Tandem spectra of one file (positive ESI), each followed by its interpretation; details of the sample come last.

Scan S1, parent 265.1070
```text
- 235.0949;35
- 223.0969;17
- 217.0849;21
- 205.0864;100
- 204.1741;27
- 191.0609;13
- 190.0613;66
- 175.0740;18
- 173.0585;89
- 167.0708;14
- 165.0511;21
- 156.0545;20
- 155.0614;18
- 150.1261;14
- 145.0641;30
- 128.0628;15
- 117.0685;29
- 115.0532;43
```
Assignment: The ion is C14H17O5+. RT = 194 s.
Peaks:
- 115.0532: C9H7+
- 145.0641: C10H9O+
- 167.0708: C9H11O3+ loss of C5H6O2
- 173.0585: C11H9O2+ loss of C3H8O3
- 190.0613: C11H10O3+•
- 205.0864: C12H13O3+ loss of C2H4O2
- 217.0849: C13H13O3+ loss of CH4O2
- 223.0969: C12H15O4+ loss of C2H2O

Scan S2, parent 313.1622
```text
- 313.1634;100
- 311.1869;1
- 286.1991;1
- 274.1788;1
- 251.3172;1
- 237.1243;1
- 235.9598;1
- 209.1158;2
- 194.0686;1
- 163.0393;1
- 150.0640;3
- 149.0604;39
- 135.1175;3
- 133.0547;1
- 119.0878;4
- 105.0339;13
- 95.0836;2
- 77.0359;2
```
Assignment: Likely formula C14H26O6 ([M+Na]+, ion C14H26NaO6+). Another ion of the same compound would help confirm this. RT = 207 s.
Peaks:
- 105.0339: C7H5O+
- 135.1175: C10H15+
- 149.0604: C9H9O2+
- 313.1634: C14H26NaO6+ precursor

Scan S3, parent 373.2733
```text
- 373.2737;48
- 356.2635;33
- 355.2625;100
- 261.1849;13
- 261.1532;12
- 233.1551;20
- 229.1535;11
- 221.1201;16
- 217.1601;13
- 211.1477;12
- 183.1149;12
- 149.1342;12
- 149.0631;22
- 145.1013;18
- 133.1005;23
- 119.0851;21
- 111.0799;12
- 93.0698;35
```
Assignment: The ion is C24H37O3+. RT = 218 s.
Peaks:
- 93.0698: C7H9+
- 111.0799: C7H11O+
- 119.0851: C9H11+
- 133.1005: C10H13+
- 145.1013: C11H13+
- 211.1477: C16H19+
- 261.1849: C17H25O2+
- 355.2625: C24H35O2+ loss of H2O
- 373.2737: C24H37O3+ precursor

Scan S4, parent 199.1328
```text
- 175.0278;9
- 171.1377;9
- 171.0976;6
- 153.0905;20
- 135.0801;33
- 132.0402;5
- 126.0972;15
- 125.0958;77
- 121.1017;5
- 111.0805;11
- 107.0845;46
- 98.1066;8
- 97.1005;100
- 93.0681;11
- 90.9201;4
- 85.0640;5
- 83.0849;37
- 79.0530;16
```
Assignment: The ion is C11H19O3+. RT = 222 s.
Possible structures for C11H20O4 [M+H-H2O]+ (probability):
- 0.30 azelaic acid monoethyl ester, CCOC(=O)CCCCCCCC(=O)O
- 0.70 something else
Peaks:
- 83.0849: C6H11+
- 85.0640: C5H9O+
- 97.1005: C7H13+
- 107.0845: C8H11+ loss of C3H8O3
- 111.0805: C7H11O+ loss of C4H8O2
- 121.1017: C9H13+ loss of C2H6O3
- 125.0958: C8H13O+ loss of C3H6O2
- 135.0801: C9H11O+ loss of C2H8O2
- 153.0905: C9H13O2+ loss of C2H6O
- 171.1377: C10H19O2+ loss of CO

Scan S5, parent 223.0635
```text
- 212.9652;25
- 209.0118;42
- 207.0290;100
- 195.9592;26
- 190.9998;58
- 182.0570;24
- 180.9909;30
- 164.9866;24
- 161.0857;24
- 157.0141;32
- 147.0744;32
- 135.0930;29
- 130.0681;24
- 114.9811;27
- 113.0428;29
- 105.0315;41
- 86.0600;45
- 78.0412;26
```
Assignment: Unknown. RT = 230 s

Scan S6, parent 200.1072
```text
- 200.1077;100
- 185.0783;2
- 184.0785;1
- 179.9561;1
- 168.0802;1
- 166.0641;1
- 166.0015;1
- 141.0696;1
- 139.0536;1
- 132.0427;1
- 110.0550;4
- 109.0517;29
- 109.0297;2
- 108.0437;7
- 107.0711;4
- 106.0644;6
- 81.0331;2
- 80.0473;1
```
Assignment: Likely formula C13H13NO ([M+H]+, ion C13H14NO+). Class: Benzene and substituted derivatives. RT = 236 s.
Peaks:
- 81.0331: C5H5O+
- 106.0644: C7H8N+ loss of C6H6O
- 108.0437: C6H6NO+ loss of C7H8
- 109.0517: C6H7NO+•
- 141.0696: C11H9+ loss of C2H5NO
- 166.0641: C12H8N+ loss of CH6O
- 200.1077: C13H14NO+ precursor

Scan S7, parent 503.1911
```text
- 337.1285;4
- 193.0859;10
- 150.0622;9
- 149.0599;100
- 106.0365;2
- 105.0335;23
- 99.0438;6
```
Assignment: Likely formula C26H30O10 ([M+H]+, ion C26H31O10+). Class: Benzene and substituted derivatives. RT = 292 s.
Possible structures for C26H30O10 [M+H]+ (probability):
- 0.22 O=C(CCC(=O)OCCOCCOC(=O)c1ccccc1)OCCOCCOC(=O)c1ccccc1 (in silico)
- 0.78 something else
Peaks:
- 99.0438: C5H7O2+
- 105.0335: C7H5O+
- 149.0599: C9H9O2+
- 193.0859: C11H13O3+

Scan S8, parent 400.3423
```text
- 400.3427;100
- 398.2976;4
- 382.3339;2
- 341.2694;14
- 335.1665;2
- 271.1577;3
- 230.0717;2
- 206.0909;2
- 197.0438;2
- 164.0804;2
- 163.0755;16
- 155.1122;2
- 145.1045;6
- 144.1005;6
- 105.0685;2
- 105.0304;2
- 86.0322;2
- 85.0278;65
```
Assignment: acylcarnitine; CAR 16:0; C23H45NO4; [M+H]+. Branching and the place of the chain on the backbone are not determined. RT = 324 s.
Peaks:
- 85.0278: C4H5O2+
- 163.0755: C10H11O2+
- 400.3427: C23H46NO4+ precursor

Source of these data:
Organism or sample type: Homo sapiens
Instrument: maXis
Sample: treatment: antibiotic use within <1 month; extract: 90% EtOH; clinical group: vaginal birth; material: stool
Study: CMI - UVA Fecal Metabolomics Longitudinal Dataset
